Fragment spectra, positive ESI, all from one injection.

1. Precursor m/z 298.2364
- MID-SIZE PEAKS [5-30%]: 57.0704 [C4H9+] 67.0546 [C5H7+] 69.0702 [C5H9+] 71.0859 [C5H11+] 81.0701 [C6H9+] 83.0858 [C6H11+] 93.0701 [C7H9+] 95.0856 [C7H11+] 109.1013 [C8H13+] 121.1013 [C9H13+] 123.0805 154.1227 [C9H16NO+] 280.2278 [C17H30NO2+ loss of H2O]
- BIG PEAKS [above 30% of base peak]: 298.2373 [precursor]
ID: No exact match. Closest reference: FA 18:2;O ([M+H]+ 297.2424), shifted by +0.9952 (+N -CH). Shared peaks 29, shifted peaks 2. Formula C17H31NO3, [M+H]+. Treat the relationship as a lead only. Retention time: 5.7 min.

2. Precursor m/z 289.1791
- MID-SIZE PEAKS [5-30%]: 57.0704 [C4H9+] 71.0859 [C5H11+] 81.0700 [C6H9+] 95.0857 [C7H11+] 105.0700 [C8H9+] 109.1015 [C8H13+] 119.0856 [C9H11+] 123.0804 [C8H11O+] 131.0852 [C10H11+] 151.0754 [C9H11O2+] 161.0965 [C11H13O+] 243.1743 [C17H23O+ loss of CH2O2] 271.1703 [C18H23O2+ loss of H2O]
- BIG PEAKS [above 30% of base peak]: 289.1797 [precursor]
ID: Ion formula C18H25O3+; adduct and structure open. Estimated probability 0.99. Retention time: 5.4 min.

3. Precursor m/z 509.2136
- MID-SIZE PEAKS [5-30%]: 55.0546 [C4H7+] 81.0700 [C6H9+] 83.0857 [C6H11+] 89.0600 93.0699 [C7H9+] 95.0857 [C7H11+] 97.1013 [C7H13+] 107.0857 [C8H11+] 109.1014 [C8H13+] 121.1014 [C9H13+] 123.0802 [C8H11O+] 125.0961 [C8H13O+] 149.0966 [C10H13O+]
- BIG PEAKS [above 30% of base peak]: 509.2131 [precursor]
ID: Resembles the [M+Na]+ spectrum of syringaresinol (COc1cc(C2OCC3C(c4cc(OC)c(O)c(OC)c4)OCC23)cc(OC)c1O, m/z 441.1520); the precursor differs by +C5H8. (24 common, 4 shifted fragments) Likely C27H34O8, observed as [M+Na]+. Treat the relationship as a lead only. Retention time: 5.6 min.

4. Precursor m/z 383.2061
- MID-SIZE PEAKS [5-30%]: 55.0548 [C4H7+] 107.0856 [C8H11+] 245.1383 [C12H21O5+]
- BIG PEAKS [above 30% of base peak]: 67.0546 [C5H7+] 83.0857 [C6H11+] 97.1013 [C7H13+] 111.0806 [C7H11O+] 125.0961 [C8H13O+] 157.0861 [C8H13O3+] 175.0966 [C8H15O4+] 189.1123 [C9H17O4+] 213.1126 [C11H17O4+] 227.1281 [C12H19O4+] 383.2055 [precursor]
ID: Formula only (level 4): ion C20H31O7+; adduct uncertain. Retention time: 5.4 min.

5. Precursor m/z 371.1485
- MID-SIZE PEAKS [5-30%]: 67.0546 [C5H7+] 83.0857 [C6H11+] 149.0599 [C9H9O2+] 217.0864 [C13H13O3+]
- BIG PEAKS [above 30% of base peak]: 81.0702 [C6H9+] 95.0857 [C7H11+] 109.1014 [C8H13+] 125.0959 [C8H13O+] 157.0648 [C11H9O+] 167.0703 [C9H11O3+] 177.0548 [C10H9O3+] 181.0496 [C9H9O4+] 189.0912 [C12H13O2+] 371.1483 [precursor]
ID: Ion formula probably C21H23O6+. Estimated probability 0.77. Retention time: 5.0 min.

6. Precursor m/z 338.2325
- MID-SIZE PEAKS [5-30%]: 67.0547 [C5H7+] 69.0702 [C5H9+] 81.0700 [C6H9+] 93.0701 [C7H9+] 95.0855 [C7H11+] 99.0442 [C5H7O2+] 107.0857 [C8H11+] 109.1014 [C8H13+] 110.0603 [C6H8NO+] 170.1183 [C9H16NO2+] 320.2233 [C19H30NO3+ loss of H2O]
- BIG PEAKS [above 30% of base peak]: 167.1306 168.1385 [C10H18NO+] 338.2358 [precursor]
ID: Ion formula C19H32NO4+; adduct and structure open. Estimated probability 0.98. Retention time: 5.1 min.

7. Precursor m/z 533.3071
- MID-SIZE PEAKS [5-30%]: 81.0702 [C6H9+] 93.0702 [C7H9+] 95.0855 [C7H11+] 99.0442 [C5H7O2+] 107.0854 [C8H11+] 109.1012 [C8H13+] 119.0857 [C9H11+] 125.0965 [C8H13O+] 163.0750 [C10H11O2+] 189.1122 [C9H17O4+] 191.1052 [C10H16NaO2+] 317.1734 [C17H26NaO4+] 345.2057 [C21H29O4+]
- BIG PEAKS [above 30% of base peak]: 533.3117 [precursor]
ID: Ion formula C28H46NaO8+; adduct and structure open. Another ion of the same compound would help confirm this. Estimated probability 0.94. Retention time: 5.3 min.

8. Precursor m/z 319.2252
- MID-SIZE PEAKS [5-30%]: 57.0704 [C4H9+] 67.0546 [C5H7+] 69.0701 [C5H9+] 71.0860 [C5H11+] 81.0699 [C6H9+] 95.0858 [C7H11+] 97.1011 [C7H13+] 107.0857 [C8H11+] 109.1010 [C8H13+] 121.1012 [C9H13+] 135.1168 [C10H15+] 161.1325 [C12H17+] 255.1266
- BIG PEAKS [above 30% of base peak]: 319.2252 [precursor]
ID: C20H31O3+ fits the precursor and fragments; [M+H]+ of C20H30O3. Structure not assigned. Retention time: 6.0 min.

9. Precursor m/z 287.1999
- SMALL PEAKS [below 5%]: 69.0702 [C5H9+] 79.0545 [C6H7+] 105.0697 [C8H9+] 133.1008 [C10H13+] 159.1165 [C12H15+] 185.1329 [C14H17+] 214.1320
- MID-SIZE PEAKS [5-30%]: 81.0702 [C6H9+] 131.0856 [C10H11+] 269.1902 [C19H25O+ loss of H2O]
- BIG PEAKS [above 30% of base peak]: 171.0804 [C12H11O+] 213.1275 [C15H17O+ loss of C4H10O] 227.1436 [C16H19O+ loss of C3H8O] 287.2005 [precursor]
ID: Ion formula C19H27O2+; adduct and structure open. Estimated probability 1.00. Retention time: 5.7 min.

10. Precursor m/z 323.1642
- MID-SIZE PEAKS [5-30%]: 105.0699 [C8H9+] 147.0806 [C10H11O+] 161.0599 [C10H9O2+] 175.0755 [C11H11O2+] 185.0962 [C13H13O+] 189.0912 [C12H13O2+] 230.1302 [C15H18O2+•] 243.1017 [C15H15O3+ loss of C6H8]
- BIG PEAKS [above 30% of base peak]: 107.0492 [C7H7O+] 133.0649 [C9H9O+] 151.0755 [C9H11O2+] 176.0833 [C11H12O2+•] 177.0911 [C11H13O2+] 323.1630 [precursor]
ID: The ion is best explained as C21H23O3+. Retention time: 5.6 min.

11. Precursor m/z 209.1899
- MID-SIZE PEAKS [5-30%]: 57.0704 [C4H9+] 83.0857 [C6H11+] 85.1013 [C6H13+] 93.0701 [C7H9+] 95.0856 [C7H11+] 107.0856 [C8H11+] 109.1013 [C8H13+] 111.0807 [C7H11O+ loss of C7H14] 121.1012 [C9H13+ loss of C5H12O] 123.0803 [C8H11O+ loss of C6H14] 125.0963 [C8H13O+ loss of C6H12] 135.1168 [C10H15+ loss of C4H10O] 153.1276 [C10H17O+ loss of C4H8]
- BIG PEAKS [above 30% of base peak]: 209.1902 [precursor]
ID: Ion formula C14H25O+; adduct and structure open. Estimated probability 1.00. Retention time: 5.3 min.

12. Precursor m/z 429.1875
- MID-SIZE PEAKS [5-30%]: 69.0700 [C5H9+] 81.0701 [C6H9+] 93.0698 [C7H9+] 95.0856 [C7H11+] 97.1012 [C7H13+] 107.0856 [C8H11+] 109.1009 [C8H13+] 119.0852 [C9H11+] 121.1012 [C9H13+] 125.0962 [C8H13O+] 139.1113 [C9H15O+] 189.1116 [C9H17O4+] 307.1523 [C15H24NaO5+]
- BIG PEAKS [above 30% of base peak]: 429.1869 [precursor]
ID: C22H30NaO7+; most likely C22H30O7 as [M+Na]+. No structure assigned. Estimated probability 0.92. Retention time: 5.6 min.

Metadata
MS platform: Q Exactive
Sample: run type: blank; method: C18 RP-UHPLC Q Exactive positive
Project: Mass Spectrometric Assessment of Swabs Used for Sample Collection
Tags: Swab, metabolomics, GNPS, feces
Repository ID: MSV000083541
